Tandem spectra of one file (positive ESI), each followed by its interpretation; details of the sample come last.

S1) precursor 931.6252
158.0772/9%
337.2540/32% [C24H33O+]
412.2833/100% [C26H38NO3+]
413.2864/21%
430.2934/39%
448.3052/18% [C26H42NO5+]
449.3103/10% [C23H45O8+]
466.3163/68% [C26H44NO6+]
467.3174/13%
931.6234/48% [C52H87N2O12+ precursor]
Interpretation: Composition C52H87N2O12+; not identified further. Likely class: Steroids and steroid derivatives. Confidence 1.00. Retention time: 5.7 min.

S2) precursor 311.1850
153.0544/38% [C8H9O3+]
163.1149/12%
191.1072/19% [C12H15O2+]
209.1163/73% [C12H17O3+]
237.1118/100% [C13H17O4+ loss of C4H10O]
238.1135/23%
255.1230/55% [C13H19O5+ loss of C4H8]
293.1751/39% [C17H25O4+ loss of H2O]
295.1922/12%
311.1868/37% [C17H27O5+ precursor]
Interpretation: Tentative composition C17H27O5+. Confidence 0.82. Retention time: 5.7 min.

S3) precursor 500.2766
117.0687/8%
133.1005/7% [C10H13+]
135.1211/6%
145.1005/6% [C11H13+]
159.1150/8%
216.0632/6% [C5H15NO6P+]
359.2582/100% [C23H35O3+]
360.2621/39%
361.2655/9%
500.2762/13% [C25H43NO7P+ precursor]
Interpretation: Lipid: LPE 20:5 (C25H42NO7P, [M+H]+). Retention time: 6.9 min.

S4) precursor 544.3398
124.9985/20%
136.1139/7%
153.1284/7% [C10H17O+]
184.0743/100% [C5H15NO4P+]
265.1747/6%
293.1379/7%
333.1718/8%
337.1004/13%
353.0666/6%
544.3405/42% [C28H51NO7P+ precursor]
Interpretation: Ion C28H51NO7P+, likely [M+H]+ of C28H50NO7P; structure open. Likely class: Glycerophospholipids. Confidence 0.90. Retention time: 7.2 min.

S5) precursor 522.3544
124.9975/8%
184.0740/100% [C5H15NO4P+]
185.0816/7% [C9H13O4+]
251.1930/7%
265.2146/7% [C17H29O2+]
282.2502/10%
299.1613/20% [C12H28O6P+]
301.1424/12% [C11H26O7P+]
493.2074/7%
522.3542/40% [C26H53NO7P+ precursor]
Interpretation: Composition C26H53NO7P+; not identified further. Confidence 0.98. Retention time: 7.6 min.

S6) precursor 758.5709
125.0017/10%
168.0793/36% [C5H15NO3P+]
184.0729/100% [C5H15NO4P+]
185.0710/10%
333.1618/9%
430.2987/9%
644.5952/9%
734.2775/9%
756.5509/13%
758.5760/28% [C42H81NO8P+ precursor]
Interpretation: Lipid: PC 34:2 (C42H80NO8P, [M+H]+). Retention time: 9.6 min.

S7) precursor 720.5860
168.0761/7%
184.0745/100% [C5H15NO4P+]
239.1447/8% [C17H19O+]
311.2561/10% [C19H35O3+]
333.1680/9%
658.4216/8%
659.4250/8%
718.4427/9%
718.5795/28%
720.5804/28%
Interpretation: Lipid: PC O-32:0 (C40H82NO7P, [M+H]+). Sum composition; the individual chains are not resolved. Retention time: 9.7 min.

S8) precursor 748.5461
124.9996/8% [C2H6O4P+]
168.0810/27% [C12H10N+]
184.0743/100% [C5H15NO4P+]
325.2673/11%
325.3073/10%
337.1076/8%
563.5422/30% [C37H71O3+]
564.5546/12%
746.5927/19%
748.5357/8%
Interpretation: Ion C40H79NO9P+, likely [M+H]+ of C40H78NO9P; structure open. Likely class: Glycerophospholipids. Confidence 1.00. Retention time: 9.7 min.

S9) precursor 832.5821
146.9845/8% [C4H4O4P+]
184.0735/100% [C5H15NO4P+]
185.0824/9% [C9H13O4+]
274.2535/9% [C19H32N+]
578.5044/7%
646.5690/10%
651.5306/11%
828.5574/7%
830.5669/7%
832.5820/22% [C48H83NO8P+ precursor]
Interpretation: Ion C48H83NO8P+, likely [M+H]+ of C48H82NO8P; structure open. Confidence 0.90. Retention time: 9.8 min.

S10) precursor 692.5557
121.0621/6%
184.0735/100% [C5H15NO4P+]
186.0806/7%
333.1676/46%
334.1690/17%
335.1785/7%
337.1036/14%
636.7028/6%
689.6036/6%
692.5588/41% [C38H79NO7P+ precursor]
Interpretation: Lipid: PC O-30:0 (C38H78NO7P, [M+H]+). Retention time: 9.9 min.

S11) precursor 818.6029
114.0504/5%
168.0797/14%
184.0738/100% [C5H15NO4P+]
185.0765/7%
542.3151/5%
632.5593/6%
635.5496/5%
815.6251/10%
816.6038/6%
818.6022/11% [C48H85NO7P+ precursor]
Interpretation: [M+H]+ of PC O-40:7, C48H84NO7P (rule-based lipid annotation). Retention time: 10.0 min.

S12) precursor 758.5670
184.0741/100% [C5H15NO4P+]
185.0733/10%
361.2669/12%
502.2961/13% [C25H45NO7P+]
503.2965/13%
577.5072/11%
643.4249/14%
756.5438/10%
756.5919/10%
758.5600/24%
Interpretation: phosphatidylcholine; PC 34:2; C42H80NO8P; [M+H]+. Retention time: 10.3 min.

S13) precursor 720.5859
125.0024/16%
184.0744/100% [C5H15NO4P+]
185.0796/15%
355.1510/9%
541.3457/8%
663.4877/11%
716.4627/9%
717.5201/9%
718.5713/21%
720.5882/31% [C40H83NO7P+ precursor]
Interpretation: Lipid: PC O-32:0 (C40H82NO7P, [M+H]+). Retention time: 10.3 min.

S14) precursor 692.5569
184.0737/100% [C5H15NO4P+]
185.0754/13%
331.2101/8%
333.1684/9%
474.3524/11%
549.4846/20%
672.6235/9%
689.4200/9%
690.5150/8%
692.5594/40% [C38H79NO7P+ precursor]
Interpretation: ether phosphatidylcholine; PC O-30:0; C38H78NO7P; [M+H]+. Retention time: 10.4 min.

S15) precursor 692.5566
184.0739/100% [C5H15NO4P+]
262.1228/6%
301.1376/13%
310.1694/6%
413.2677/15% [C19H42O7P+]
414.1412/6%
414.2626/7% [C18H41NO7P+]
549.4845/20%
559.3915/7%
692.5637/44% [C38H79NO7P+ precursor]
Interpretation: ether phosphatidylcholine; PC O-30:0; C38H78NO7P; [M+H]+. Retention time: 10.4 min.

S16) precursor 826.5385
168.0789/6% [C5H15NO3P+]
184.0742/100% [C5H15NO4P+]
185.0788/5%
485.3738/4%
647.5892/4%
822.6063/5%
823.6113/5%
824.5903/6%
824.6313/4%
826.5411/14% [C48H77NO8P+ precursor]
Interpretation: PC 40:10, C48H76NO8P, [M+H]+; phosphatidylcholine by its class-specific fragments. Retention time: 10.7 min.

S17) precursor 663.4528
383.1437/16% [C22H24O4P+]
439.2064/73% [C26H32O4P+]
440.2108/22%
495.2706/100% [C30H40O4P+]
496.2730/39%
497.2794/10%
551.3339/22% [C34H48O4P+]
607.3973/32% [C38H56O4P+ loss of C4H8]
608.3994/17%
663.4581/74% [C42H64O4P+ precursor]
Interpretation: Neutral formula C42H63O4P ([M+H]+); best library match Tris(2,4-di-tert-butylphenyl)phosphate, SMILES CC(C)(C)c1ccc(OP(=O)(Oc2ccc(C(C)(C)C)cc2C(C)(C)C)Oc2ccc(C(C)(C)C)cc2C(C)(C)C)c(C(C)(C)C)c1. Retention time: 12.8 min.

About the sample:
Organism or sample type: Tunicata
MS platform: Bruker Maxis qTOF
Preparation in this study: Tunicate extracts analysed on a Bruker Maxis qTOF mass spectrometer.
Material: tunicate extract
Setting: South Africa marine collection
Method: Bruker Maxis qTOF
Project: South African Tunicate Collection
